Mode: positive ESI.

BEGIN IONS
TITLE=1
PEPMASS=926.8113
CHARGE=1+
653.5494 64 C43H73O4+
625.5185 81 C41H69O4+
605.5501 100 C39H73O4+
579.5340 100 C37H71O4+
341.3044 48 C21H41O3+
203.1791 54 C15H23+
131.0854 40 C10H11+
119.0852 40 C9H11+
109.1009 44 C8H13+
95.0851 56 C7H11+
END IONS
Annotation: triacylglycerol; TG 56:5; C59H104O6; [M+NH4]+. tR 4276 s.

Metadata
Organism: Homo sapiens
MS platform: LTQ Orbitrap Velos
Treatment: MERS-CoV expressing RFP infection
Method: lipidomics, positive mode
Material: Calu-3 2B4 cells
Time: 7 hours
Study: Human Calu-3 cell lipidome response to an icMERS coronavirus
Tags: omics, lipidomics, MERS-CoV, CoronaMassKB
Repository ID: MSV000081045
